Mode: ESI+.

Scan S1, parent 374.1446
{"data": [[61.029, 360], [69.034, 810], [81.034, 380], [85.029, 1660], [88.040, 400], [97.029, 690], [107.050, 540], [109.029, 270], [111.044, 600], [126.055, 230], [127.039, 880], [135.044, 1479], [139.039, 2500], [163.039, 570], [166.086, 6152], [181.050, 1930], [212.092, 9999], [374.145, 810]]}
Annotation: Composition C16H24NO9+; not identified further. (p = 1.00). Energy setting: 27.5.
Fragment ions: 69.034 = C4H5O+; 85.029 = C4H5O2+; 88.040 = C3H6NO2+; 97.029 = C5H5O2+; 107.050 = C7H7O+; 111.044 = C6H7O2+; 127.039 = C6H7O3+; 135.044 = C8H7O2+; 139.039 = C7H7O3+; 163.039 = C9H7O3+; 166.086 = C9H12NO2+; 181.050 = C9H9O4+ (loss of C7H15NO5); 212.092 = C10H14NO4+ (loss of C6H10O5); 374.145 = C16H24NO9+ (precursor)

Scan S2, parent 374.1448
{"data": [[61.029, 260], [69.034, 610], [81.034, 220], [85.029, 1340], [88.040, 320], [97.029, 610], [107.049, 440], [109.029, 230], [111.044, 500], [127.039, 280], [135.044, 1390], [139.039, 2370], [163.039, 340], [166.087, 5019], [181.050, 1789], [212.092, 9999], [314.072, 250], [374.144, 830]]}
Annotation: Composition C16H24NO9+; not identified further. (p = 1.00). Energy setting: 27.5.
Fragment ions: 69.034 = C4H5O+; 85.029 = C4H5O2+; 97.029 = C5H5O2+; 107.049 = C7H7O+; 111.044 = C6H7O2+; 135.044 = C8H7O2+; 139.039 = C7H7O3+; 166.087 = C9H12NO2+; 181.050 = C9H9O4+ (loss of C7H15NO5); 212.092 = C10H14NO4+ (loss of C6H10O5); 374.144 = C16H24NO9+ (precursor)

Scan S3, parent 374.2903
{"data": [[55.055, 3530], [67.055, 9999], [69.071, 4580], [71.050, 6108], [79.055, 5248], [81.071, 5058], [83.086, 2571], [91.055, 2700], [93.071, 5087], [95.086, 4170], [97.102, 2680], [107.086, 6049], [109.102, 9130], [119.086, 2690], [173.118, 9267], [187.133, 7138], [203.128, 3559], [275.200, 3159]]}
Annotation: Composition C20H40NO5+; not identified further. (p = 0.98). Energy setting: 27.5.
Fragment ions: 55.055 = C4H7+; 67.055 = C5H7+; 69.071 = C5H9+; 71.050 = C4H7O+; 79.055 = C6H7+; 81.071 = C6H9+; 83.086 = C6H11+; 91.055 = C7H7+; 93.071 = C7H9+; 95.086 = C7H11+; 97.102 = C7H13+; 107.086 = C8H11+; 109.102 = C8H13+; 119.086 = C9H11+; 173.118 = C9H17O3+; 187.133 = C10H19O3+ (loss of C10H21NO2); 203.128 = C10H19O4+ (loss of C10H21NO); 275.200 = C18H27O2+ (loss of C2H13NO3)

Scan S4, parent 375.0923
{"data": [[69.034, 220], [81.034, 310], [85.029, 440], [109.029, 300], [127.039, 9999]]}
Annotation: Composition C15H19O11+; not identified further. (p = 1.00). Energy setting: 27.5.
Fragment ions: 85.029 = C4H5O2+; 127.039 = C6H7O3+

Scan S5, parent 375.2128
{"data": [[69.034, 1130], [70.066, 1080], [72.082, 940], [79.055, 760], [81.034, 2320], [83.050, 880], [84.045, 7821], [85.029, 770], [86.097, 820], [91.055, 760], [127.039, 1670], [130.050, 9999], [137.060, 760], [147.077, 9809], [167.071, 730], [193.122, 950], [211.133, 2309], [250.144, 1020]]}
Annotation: Likely formula C17H30N2O7 ([M+H]+, ion C17H31N2O7+). (p = 0.92). Energy setting: 27.5.
Fragment ions: 69.034 = C4H5O+; 70.066 = C4H8N+; 72.082 = C4H10N+; 79.055 = C6H7+; 81.034 = C5H5O+; 83.050 = C5H7O+; 84.045 = C4H6NO+; 85.029 = C4H5O2+; 86.097 = C5H12N+; 91.055 = C7H7+; 127.039 = C6H7O3+; 130.050 = C5H8NO3+; 137.060 = C8H9O2+; 147.077 = C5H11N2O3+; 167.071 = C9H11O3+; 193.122 = C12H17O2+ (loss of C5H14N2O5); 211.133 = C12H19O3+ (loss of C5H12N2O4); 250.144 = C14H20NO3+ (loss of C3H11NO4)

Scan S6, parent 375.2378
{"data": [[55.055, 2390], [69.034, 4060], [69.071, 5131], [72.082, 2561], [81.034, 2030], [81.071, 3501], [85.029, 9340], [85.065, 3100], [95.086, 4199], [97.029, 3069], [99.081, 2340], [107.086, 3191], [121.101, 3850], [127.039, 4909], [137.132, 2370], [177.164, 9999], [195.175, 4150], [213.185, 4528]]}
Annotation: Composition C19H35O7+; not identified further. (p = 1.00). Energy setting: 27.5.
Fragment ions: 55.055 = C4H7+; 69.034 = C4H5O+; 69.071 = C5H9+; 81.034 = C5H5O+; 81.071 = C6H9+; 85.029 = C4H5O2+; 85.065 = C5H9O+; 95.086 = C7H11+; 97.029 = C5H5O2+; 99.081 = C6H11O+; 107.086 = C8H11+; 121.101 = C9H13+; 127.039 = C6H7O3+; 137.132 = C10H17+; 177.164 = C13H21+ (loss of C6H14O7); 195.175 = C13H23O+ (loss of C6H12O6); 213.185 = C13H25O2+ (loss of C6H10O5)

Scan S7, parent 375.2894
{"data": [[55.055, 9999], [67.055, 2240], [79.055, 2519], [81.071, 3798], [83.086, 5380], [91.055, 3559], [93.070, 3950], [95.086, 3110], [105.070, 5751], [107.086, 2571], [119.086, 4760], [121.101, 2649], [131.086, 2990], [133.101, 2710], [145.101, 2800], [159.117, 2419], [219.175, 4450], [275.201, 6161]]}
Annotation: Composition C24H39O3+; not identified further. (p = 0.99). Energy setting: 27.5.
Fragment ions: 55.055 = C4H7+; 67.055 = C5H7+; 79.055 = C6H7+; 81.071 = C6H9+; 83.086 = C6H11+; 91.055 = C7H7+; 93.070 = C7H9+; 95.086 = C7H11+; 105.070 = C8H9+; 107.086 = C8H11+; 119.086 = C9H11+; 121.101 = C9H13+; 131.086 = C10H11+; 133.101 = C10H13+; 145.101 = C11H13+; 159.117 = C12H15+; 219.175 = C15H23O+ (loss of C9H16O2); 275.201 = C18H27O2+ (loss of C6H12O)

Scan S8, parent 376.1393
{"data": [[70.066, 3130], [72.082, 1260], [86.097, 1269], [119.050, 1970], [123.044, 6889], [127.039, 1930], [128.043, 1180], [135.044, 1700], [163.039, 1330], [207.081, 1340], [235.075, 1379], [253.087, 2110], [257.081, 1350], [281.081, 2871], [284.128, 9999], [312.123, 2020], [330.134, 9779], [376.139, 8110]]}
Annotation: Likely formula C19H21NO7 ([M+H]+, ion C19H22NO7+). (p = 0.99). Energy setting: 27.5.
Fragment ions: 70.066 = C4H8N+; 72.082 = C4H10N+; 86.097 = C5H12N+; 119.050 = C8H7O+; 123.044 = C7H7O2+; 127.039 = C6H7O3+; 135.044 = C8H7O2+; 163.039 = C9H7O3+; 207.081 = C15H11O+ (loss of C4H11NO6); 253.087 = C16H13O3+ (loss of C3H9NO4); 257.081 = C15H13O4+ (loss of C4H9NO3); 281.081 = C17H13O4+ (loss of C2H9NO3); 284.128 = C17H18NO3+ (loss of C2H4O4); 312.123 = C18H18NO4+ (loss of CH2O2 + H2O); 330.134 = C18H20NO5+ (loss of CH2O2); 376.139 = C19H22NO7+ (precursor)

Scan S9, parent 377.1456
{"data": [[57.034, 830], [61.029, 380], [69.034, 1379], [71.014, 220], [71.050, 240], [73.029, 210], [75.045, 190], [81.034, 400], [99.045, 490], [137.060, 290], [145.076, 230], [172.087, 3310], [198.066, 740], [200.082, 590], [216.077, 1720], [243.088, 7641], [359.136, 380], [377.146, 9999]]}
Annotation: Neutral formula C17H20N4O6 ([M+H]+); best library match Riboflavin, SMILES Cc1cc2nc3c(=O)[nH]c(=O)nc-3n(CC(O)C(O)C(O)CO)c2cc1C. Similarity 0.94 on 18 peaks. Energy setting: 27.5.
Fragment ions: 57.034 = C3H5O+; 61.029 = C2H5O2+; 69.034 = C4H5O+; 71.014 = C3H3O2+; 71.050 = C4H7O+; 73.029 = C3H5O2+; 75.045 = C3H7O2+; 81.034 = C5H5O+; 99.045 = C5H7O2+; 172.087 = C10H10N3+; 198.066 = C11H8N3O+ (loss of C6H13NO5); 200.082 = C11H10N3O+ (loss of C6H11NO5); 216.077 = C11H10N3O2+ (loss of C6H11NO4); 243.088 = C12H11N4O2+ (*n1c2nc(=O)[nH]c(=O)c-2nc2cc(C)c(C)cc21); 359.136 = C17H19N4O5+ (loss of H2O); 377.146 = C17H21N4O6+ (precursor)

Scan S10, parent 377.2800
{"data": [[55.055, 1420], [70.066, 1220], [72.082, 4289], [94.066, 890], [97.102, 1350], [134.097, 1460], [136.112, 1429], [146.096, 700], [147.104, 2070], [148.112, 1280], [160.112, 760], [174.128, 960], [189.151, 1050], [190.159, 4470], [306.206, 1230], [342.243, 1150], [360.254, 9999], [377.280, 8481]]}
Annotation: Composition C22H37N2O3+; not identified further. (p = 0.99). Energy setting: 27.5.
Fragment ions: 55.055 = C4H7+; 70.066 = C4H8N+; 72.082 = C4H10N+; 94.066 = C6H8N+; 97.102 = C7H13+; 134.097 = C9H12N+; 136.112 = C9H14N+; 146.096 = C10H12N+; 147.104 = C10H13N+•; 148.112 = C10H14N+; 160.112 = C11H14N+; 174.128 = C12H16N+; 189.151 = C13H19N+•; 190.159 = C13H20N+ (loss of C9H17NO3); 306.206 = C18H28NO3+ (loss of C4H9N); 342.243 = C22H32NO2+ (loss of H2O + NH3); 360.254 = C22H34NO3+ (loss of NH3); 377.280 = C22H37N2O3+ (precursor)

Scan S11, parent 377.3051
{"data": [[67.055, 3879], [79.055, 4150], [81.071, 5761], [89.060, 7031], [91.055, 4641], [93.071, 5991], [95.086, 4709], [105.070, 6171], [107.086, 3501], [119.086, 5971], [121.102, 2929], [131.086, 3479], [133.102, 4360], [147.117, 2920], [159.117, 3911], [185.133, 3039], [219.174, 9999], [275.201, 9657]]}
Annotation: Composition C24H41O3+; not identified further. (p = 0.99). Energy setting: 27.5.
Fragment ions: 67.055 = C5H7+; 79.055 = C6H7+; 81.071 = C6H9+; 91.055 = C7H7+; 93.071 = C7H9+; 95.086 = C7H11+; 105.070 = C8H9+; 107.086 = C8H11+; 119.086 = C9H11+; 121.102 = C9H13+; 131.086 = C10H11+; 133.102 = C10H13+; 147.117 = C11H15+; 159.117 = C12H15+; 185.133 = C14H17+ (loss of C10H24O3); 219.174 = C15H23O+ (loss of C9H18O2); 275.201 = C18H27O2+ (loss of C6H14O)

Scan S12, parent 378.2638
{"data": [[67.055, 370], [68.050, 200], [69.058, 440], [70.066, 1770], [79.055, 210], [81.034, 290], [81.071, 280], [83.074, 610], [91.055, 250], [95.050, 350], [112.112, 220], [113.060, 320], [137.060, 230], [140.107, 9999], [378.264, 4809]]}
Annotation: Composition C22H36NO4+; not identified further. (p = 0.99). Energy setting: 27.5.
Fragment ions: 70.066 = C4H8N+; 140.107 = C8H14NO+; 378.264 = C22H36NO4+ (precursor)

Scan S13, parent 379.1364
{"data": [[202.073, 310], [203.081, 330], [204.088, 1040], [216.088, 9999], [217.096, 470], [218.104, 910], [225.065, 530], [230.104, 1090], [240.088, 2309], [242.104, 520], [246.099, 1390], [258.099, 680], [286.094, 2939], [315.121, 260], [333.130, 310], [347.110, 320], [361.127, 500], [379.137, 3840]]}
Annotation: Likely formula C15H18N6O6 ([M+H]+, ion C15H19N6O6+). (p = 0.90). Energy setting: 27.5.
Fragment ions: 204.088 = C9H10N5O+ (loss of C6H9NO5); 230.104 = C11H12N5O+ (loss of C4H7NO5); 242.104 = C12H12N5O+ (loss of C3H7NO5); 286.094 = C13H12N5O3+ (loss of C2H7NO3); 361.127 = C15H17N6O5+ (loss of H2O); 379.137 = C15H19N6O6+ (precursor)
Possible structures for C15H18N6O6 [M+H]+ (probability): COC(=O)NC(C(=O)O)C(O)Cc1c(C)nc2n(C)c3nc[nH]c3c(=O)n12 (in silico) 0.22; none of these 0.78

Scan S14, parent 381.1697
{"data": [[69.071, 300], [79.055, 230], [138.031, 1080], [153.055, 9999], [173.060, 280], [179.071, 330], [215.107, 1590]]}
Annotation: Best ion formula, uncertain: C23H25O5+. (p = 0.79). Energy setting: 27.5.
Fragment ions: 138.031 = C7H6O3+•; 153.055 = C8H9O3+; 215.107 = C14H15O2+ (loss of C9H10O3)

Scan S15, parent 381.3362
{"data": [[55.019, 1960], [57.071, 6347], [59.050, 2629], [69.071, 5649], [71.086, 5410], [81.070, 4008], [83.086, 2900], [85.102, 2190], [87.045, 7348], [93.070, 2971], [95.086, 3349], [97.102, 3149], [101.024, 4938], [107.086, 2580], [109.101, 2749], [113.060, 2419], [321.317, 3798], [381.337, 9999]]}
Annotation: Composition C24H45O3+; not identified further. (p = 1.00). Energy setting: 27.5.
Fragment ions: 55.019 = C3H3O+; 57.071 = C4H9+; 59.050 = C3H7O+; 69.071 = C5H9+; 71.086 = C5H11+; 81.070 = C6H9+; 83.086 = C6H11+; 85.102 = C6H13+; 87.045 = C4H7O2+; 93.070 = C7H9+; 95.086 = C7H11+; 97.102 = C7H13+; 101.024 = C4H5O3+; 107.086 = C8H11+; 109.101 = C8H13+; 113.060 = C6H9O2+; 321.317 = C22H41O+ (loss of C2H4O2); 381.337 = C24H45O3+ (precursor)

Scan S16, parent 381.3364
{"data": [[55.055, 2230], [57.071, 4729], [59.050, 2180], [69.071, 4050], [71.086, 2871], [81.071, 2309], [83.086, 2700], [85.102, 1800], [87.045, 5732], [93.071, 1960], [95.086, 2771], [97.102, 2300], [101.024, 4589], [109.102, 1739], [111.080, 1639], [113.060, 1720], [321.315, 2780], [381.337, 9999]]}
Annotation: Composition C24H45O3+; not identified further. (p = 1.00). Energy setting: 27.5.
Fragment ions: 55.055 = C4H7+; 57.071 = C4H9+; 59.050 = C3H7O+; 69.071 = C5H9+; 71.086 = C5H11+; 81.071 = C6H9+; 83.086 = C6H11+; 85.102 = C6H13+; 87.045 = C4H7O2+; 93.071 = C7H9+; 95.086 = C7H11+; 97.102 = C7H13+; 101.024 = C4H5O3+; 109.102 = C8H13+; 111.080 = C7H11O+; 113.060 = C6H9O2+; 381.337 = C24H45O3+ (precursor)

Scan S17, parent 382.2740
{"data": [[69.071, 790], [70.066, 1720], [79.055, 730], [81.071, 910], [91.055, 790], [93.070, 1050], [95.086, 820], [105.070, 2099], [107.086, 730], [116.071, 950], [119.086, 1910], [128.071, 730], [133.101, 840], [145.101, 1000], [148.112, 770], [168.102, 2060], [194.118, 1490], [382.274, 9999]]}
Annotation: Composition C25H36NO2+; not identified further. (p = 0.93). Energy setting: 27.5.
Fragment ions: 69.071 = C5H9+; 70.066 = C4H8N+; 79.055 = C6H7+; 81.071 = C6H9+; 91.055 = C7H7+; 93.070 = C7H9+; 95.086 = C7H11+; 105.070 = C8H9+; 107.086 = C8H11+; 116.071 = C5H10NO2+; 119.086 = C9H11+; 128.071 = C6H10NO2+; 133.101 = C10H13+; 145.101 = C11H13+; 148.112 = C10H14N+; 168.102 = C9H14NO2+; 194.118 = C11H16NO2+ (loss of C14H20); 382.274 = C25H36NO2+ (precursor)

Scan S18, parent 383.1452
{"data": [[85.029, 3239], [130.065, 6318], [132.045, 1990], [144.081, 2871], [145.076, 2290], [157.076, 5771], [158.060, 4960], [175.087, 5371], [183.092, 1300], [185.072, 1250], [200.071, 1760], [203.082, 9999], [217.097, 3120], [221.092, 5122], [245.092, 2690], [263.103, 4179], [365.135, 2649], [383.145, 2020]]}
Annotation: Likely formula C17H22N2O8 ([M+H]+, ion C17H23N2O8+). (p = 0.93). Energy setting: 27.5.
Fragment ions: 85.029 = C4H5O2+; 130.065 = C9H8N+; 132.045 = C8H6NO+; 144.081 = C10H10N+; 145.076 = C9H9N2+; 157.076 = C10H9N2+; 158.060 = C10H8NO+; 175.087 = C10H11N2O+; 183.092 = C12H11N2+; 185.072 = C11H9N2O+ (loss of C6H14O7); 200.071 = C12H10NO2+ (loss of C5H13NO6); 203.082 = C11H11N2O2+ (loss of C6H12O6); 217.097 = C12H13N2O2+ (loss of C5H10O6); 221.092 = C11H13N2O3+ (loss of C6H10O5); 245.092 = C13H13N2O3+ (loss of C4H10O5); 263.103 = C13H15N2O4+ (loss of C4H8O4); 365.135 = C17H21N2O7+ (loss of H2O); 383.145 = C17H23N2O8+ (precursor)

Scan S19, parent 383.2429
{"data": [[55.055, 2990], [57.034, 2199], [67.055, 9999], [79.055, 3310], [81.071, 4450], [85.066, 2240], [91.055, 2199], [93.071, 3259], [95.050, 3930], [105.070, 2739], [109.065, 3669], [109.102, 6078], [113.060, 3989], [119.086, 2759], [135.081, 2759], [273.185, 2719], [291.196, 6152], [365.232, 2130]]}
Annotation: Composition C21H35O6+; not identified further. (p = 1.00). Energy setting: 27.5.
Fragment ions: 55.055 = C4H7+; 57.034 = C3H5O+; 67.055 = C5H7+; 79.055 = C6H7+; 81.071 = C6H9+; 85.066 = C5H9O+; 91.055 = C7H7+; 93.071 = C7H9+; 95.050 = C6H7O+; 105.070 = C8H9+; 109.065 = C7H9O+; 109.102 = C8H13+; 113.060 = C6H9O2+; 119.086 = C9H11+; 135.081 = C9H11O+; 273.185 = C18H25O2+ (loss of C3H10O4); 291.196 = C18H27O3+ (loss of C3H8O3)

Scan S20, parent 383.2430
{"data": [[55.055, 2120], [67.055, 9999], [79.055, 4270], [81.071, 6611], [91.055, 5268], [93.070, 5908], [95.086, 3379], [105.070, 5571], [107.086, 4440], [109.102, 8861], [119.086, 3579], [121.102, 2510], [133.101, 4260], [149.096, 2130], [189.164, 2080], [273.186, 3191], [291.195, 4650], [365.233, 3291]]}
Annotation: Composition C21H35O6+; not identified further. (p = 1.00). Energy setting: 27.5.
Fragment ions: 55.055 = C4H7+; 67.055 = C5H7+; 79.055 = C6H7+; 81.071 = C6H9+; 91.055 = C7H7+; 93.070 = C7H9+; 95.086 = C7H11+; 105.070 = C8H9+; 107.086 = C8H11+; 109.102 = C8H13+; 119.086 = C9H11+; 121.102 = C9H13+; 133.101 = C10H13+; 149.096 = C10H13O+; 189.164 = C14H21+ (loss of C7H14O6); 273.186 = C18H25O2+ (loss of C3H10O4); 365.233 = C21H33O5+ (loss of H2O)

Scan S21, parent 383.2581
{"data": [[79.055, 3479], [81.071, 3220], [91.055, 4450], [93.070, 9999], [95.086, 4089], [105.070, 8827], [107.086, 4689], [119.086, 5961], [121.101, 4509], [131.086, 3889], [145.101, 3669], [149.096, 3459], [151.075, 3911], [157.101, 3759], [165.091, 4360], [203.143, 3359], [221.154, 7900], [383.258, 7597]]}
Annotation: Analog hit: 5-[2-(furan-3-yl)ethyl]-8-hydroxy-5,6,8a-trimethyl-3,4,4a,6,7,8-hexahydronaphthalene-1-carboxylic acid | CC1CC(O)C2(C)C(C(=O)O)=CCCC2C1(C)CCc1ccoc1 | [M+H-H2O]+ | delta +68.0626 | +C5H8. That gives C25H35O3+. The scaffold is a hypothesis. Energy setting: 27.5.
Fragment ions: 79.055 = C6H7+; 81.071 = C6H9+; 91.055 = C7H7+; 93.070 = C7H9+; 95.086 = C7H11+; 105.070 = C8H9+; 107.086 = C8H11+; 119.086 = C9H11+; 121.101 = C9H13+; 131.086 = C10H11+; 145.101 = C11H13+; 149.096 = C10H13O+; 157.101 = C12H13+; 203.143 = C14H19O+ (loss of C11H16O2); 383.258 = C25H35O3+ (precursor)

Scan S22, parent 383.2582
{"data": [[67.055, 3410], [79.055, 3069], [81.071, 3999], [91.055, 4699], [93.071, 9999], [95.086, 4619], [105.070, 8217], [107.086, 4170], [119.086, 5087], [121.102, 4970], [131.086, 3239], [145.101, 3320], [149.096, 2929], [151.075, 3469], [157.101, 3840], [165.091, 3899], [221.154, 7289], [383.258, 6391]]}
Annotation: Level 3: related to the [M+H-H2O]+ ion of 5-[2-(furan-3-yl)ethyl]-8-hydroxy-5,6,8a-trimethyl-3,4,4a,6,7,8-hexahydronaphthalene-1-carboxylic acid, CC1CC(O)C2(C)C(C(=O)O)=CCCC2C1(C)CCc1ccoc1, with +C5H8 (+68.0626 Da). That gives C25H35O3+. The formula is firmer than the structure. Energy setting: 27.5.
Fragment ions: 67.055 = C5H7+; 79.055 = C6H7+; 81.071 = C6H9+; 91.055 = C7H7+; 93.071 = C7H9+; 95.086 = C7H11+; 105.070 = C8H9+; 107.086 = C8H11+; 119.086 = C9H11+; 121.102 = C9H13+; 131.086 = C10H11+; 145.101 = C11H13+; 149.096 = C10H13O+; 157.101 = C12H13+; 383.258 = C25H35O3+ (precursor)

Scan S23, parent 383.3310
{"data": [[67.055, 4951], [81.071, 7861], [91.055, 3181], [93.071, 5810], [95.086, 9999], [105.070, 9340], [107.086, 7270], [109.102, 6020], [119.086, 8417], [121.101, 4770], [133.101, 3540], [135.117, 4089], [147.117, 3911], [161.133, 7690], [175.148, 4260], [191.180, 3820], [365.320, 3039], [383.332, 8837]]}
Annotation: Composition C27H43O+; not identified further. (p = 1.00). Energy setting: 27.5.
Fragment ions: 67.055 = C5H7+; 81.071 = C6H9+; 91.055 = C7H7+; 93.071 = C7H9+; 95.086 = C7H11+; 105.070 = C8H9+; 107.086 = C8H11+; 109.102 = C8H13+; 119.086 = C9H11+; 121.101 = C9H13+; 133.101 = C10H13+; 135.117 = C10H15+; 147.117 = C11H15+; 161.133 = C12H17+; 175.148 = C13H19+; 191.180 = C14H23+ (loss of C13H20O); 383.332 = C27H43O+ (precursor)
Possible structures for C27H46O3 [M+H-2H2O]+ (probability): Dihydroxycholesterol, CC(CCCC(C)C1CCC2C3CC=C4CC(O)CCC4(C)C3CCC12C)C(O)O 0.06; CC(CCCC(C)C1CCC2C3CC=C4CC(O)CCC4(C)C3CCC12C)COO 0.04; none of these 0.90

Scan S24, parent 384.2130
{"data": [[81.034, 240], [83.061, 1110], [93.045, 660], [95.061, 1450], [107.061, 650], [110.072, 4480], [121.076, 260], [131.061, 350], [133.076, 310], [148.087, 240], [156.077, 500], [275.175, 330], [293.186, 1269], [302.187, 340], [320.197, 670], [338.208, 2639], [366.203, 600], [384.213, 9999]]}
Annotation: Likely formula C18H29N3O6 ([M+H]+, ion C18H30N3O6+). (p = 0.74). Energy setting: 27.5.
Fragment ions: 81.034 = C5H5O+; 83.061 = C4H7N2+; 93.045 = C5H5N2+; 95.061 = C5H7N2+; 107.061 = C6H7N2+; 110.072 = C5H8N3+; 121.076 = C7H9N2+; 131.061 = C8H7N2+; 133.076 = C8H9N2+; 148.087 = C8H10N3+; 156.077 = C6H10N3O2+; 293.186 = C16H25N2O3+ (loss of C2H5NO3); 302.187 = C17H24N3O2+ (loss of CH6O4); 338.208 = C17H28N3O4+ (loss of CH2O2); 366.203 = C18H28N3O5+ (loss of H2O); 384.213 = C18H30N3O6+ (precursor)
Possible structures for C18H29N3O6 [M+H]+ (probability): O=C(O)CCCCCCCCCC(O)C(=O)NC(Cc1cnc[nH]1)C(=O)O (in silico) 0.12; O=C(CCCCCCCC(=O)OCCCO)NC(Cc1c[nH]cn1)C(=O)O (in silico) 0.03; none of these 0.85

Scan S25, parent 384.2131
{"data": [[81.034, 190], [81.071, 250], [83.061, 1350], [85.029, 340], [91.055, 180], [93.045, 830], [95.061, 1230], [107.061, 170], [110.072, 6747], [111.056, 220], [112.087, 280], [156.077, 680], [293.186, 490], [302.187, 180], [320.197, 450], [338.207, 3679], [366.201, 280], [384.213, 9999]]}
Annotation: Likely formula C18H29N3O6 ([M+H]+, ion C18H30N3O6+). (p = 0.76). Energy setting: 27.5.
Fragment ions: 83.061 = C4H7N2+; 85.029 = C4H5O2+; 93.045 = C5H5N2+; 95.061 = C5H7N2+; 110.072 = C5H8N3+; 112.087 = C5H10N3+; 156.077 = C6H10N3O2+; 293.186 = C16H25N2O3+ (loss of C2H5NO3); 320.197 = C17H26N3O3+ (loss of CH2O2 + H2O); 338.207 = C17H28N3O4+ (loss of CH2O2); 384.213 = C18H30N3O6+ (precursor)
Possible structures for C18H29N3O6 [M+H]+ (probability): O=C(O)CCCCCCCCCC(O)C(=O)NC(Cc1cnc[nH]1)C(=O)O (in silico) 0.12; O=C(CCCCCCCC(=O)OCCCO)NC(Cc1c[nH]cn1)C(=O)O (in silico) 0.03; none of these 0.85

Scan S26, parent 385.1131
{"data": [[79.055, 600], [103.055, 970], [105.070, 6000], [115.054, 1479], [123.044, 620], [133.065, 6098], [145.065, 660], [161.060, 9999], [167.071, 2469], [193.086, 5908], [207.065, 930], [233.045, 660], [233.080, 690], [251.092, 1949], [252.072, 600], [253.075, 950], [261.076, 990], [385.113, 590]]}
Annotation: Likely formula C17H20O10 ([M+H]+, ion C17H21O10+). (p = 0.94). Energy setting: 27.5.
Fragment ions: 79.055 = C6H7+; 103.055 = C8H7+; 105.070 = C8H9+; 115.054 = C9H7+; 123.044 = C7H7O2+; 133.065 = C9H9O+; 145.065 = C10H9O+; 161.060 = C10H9O2+; 167.071 = C9H11O3+; 193.086 = C11H13O3+ (loss of C6H8O7); 207.065 = C11H11O4+ (loss of C6H10O6); 233.045 = C12H9O5+ (loss of C5H12O5); 251.092 = C13H15O5+ (loss of C4H6O5); 261.076 = C14H13O5+ (loss of C3H8O5); 385.113 = C17H21O10+ (precursor)

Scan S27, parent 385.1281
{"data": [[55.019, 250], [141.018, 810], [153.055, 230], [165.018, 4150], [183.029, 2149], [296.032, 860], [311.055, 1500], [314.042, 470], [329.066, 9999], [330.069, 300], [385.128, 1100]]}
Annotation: Likely formula C21H20O7 ([M+H]+, ion C21H21O7+). Likely class: Isoflavonoids. (p = 0.71). Energy setting: 27.5.
Fragment ions: 141.018 = C6H5O4+; 165.018 = C8H5O4+; 183.029 = C8H7O5+; 311.055 = C17H11O6+ (loss of C4H10O); 329.066 = C17H13O7+ (loss of C4H8); 385.128 = C21H21O7+ (precursor)
Possible structures for C21H20O7 [M+H]+ (probability): COc1cc(-c2coc3cc(O)c(CC=C(C)C)c(O)c3c2=O)c(O)cc1O 0.05; COc1cc2occ(-c3c(O)cc(O)cc3O)c(=O)c2c(O)c1CC=C(C)C 0.05; none of these 0.90

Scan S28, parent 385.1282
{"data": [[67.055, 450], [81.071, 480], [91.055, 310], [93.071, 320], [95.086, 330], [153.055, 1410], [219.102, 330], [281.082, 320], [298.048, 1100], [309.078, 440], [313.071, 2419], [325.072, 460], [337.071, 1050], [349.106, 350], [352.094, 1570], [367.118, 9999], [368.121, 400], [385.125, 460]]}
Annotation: Likely formula C21H20O7 ([M+H]+, ion C21H21O7+). (p = 0.95). Energy setting: 27.5.
Fragment ions: 67.055 = C5H7+; 81.071 = C6H9+; 153.055 = C8H9O3+; 298.048 = C16H10O6+•; 313.071 = C17H13O6+ (loss of C4H8O); 325.072 = C18H13O6+ (loss of C3H8O); 337.071 = C19H13O6+ (loss of C2H8O); 352.094 = C20H16O6+•; 367.118 = C21H19O6+ (loss of H2O); 385.125 = C21H21O7+ (precursor)

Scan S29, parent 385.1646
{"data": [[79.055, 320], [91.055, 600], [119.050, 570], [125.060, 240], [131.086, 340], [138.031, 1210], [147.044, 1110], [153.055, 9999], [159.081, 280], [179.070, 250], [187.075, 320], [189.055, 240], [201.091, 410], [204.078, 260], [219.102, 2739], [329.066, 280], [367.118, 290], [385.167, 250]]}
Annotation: Composition C22H25O6+; not identified further. (p = 0.97). Energy setting: 27.5.
Fragment ions: 91.055 = C7H7+; 119.050 = C8H7O+; 138.031 = C7H6O3+•; 147.044 = C9H7O2+; 153.055 = C8H9O3+; 201.091 = C13H13O2+ (loss of C9H12O4); 219.102 = C13H15O3+ (loss of C9H10O3); 385.167 = C22H25O6+ (precursor)

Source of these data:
Species named by the depositors: Pterocarpus macrocarpus
Acquired on: Q Exactive
Project: Reference metabolome of Pterocarpus macrocarpus, several tissues, redundant spectra removed
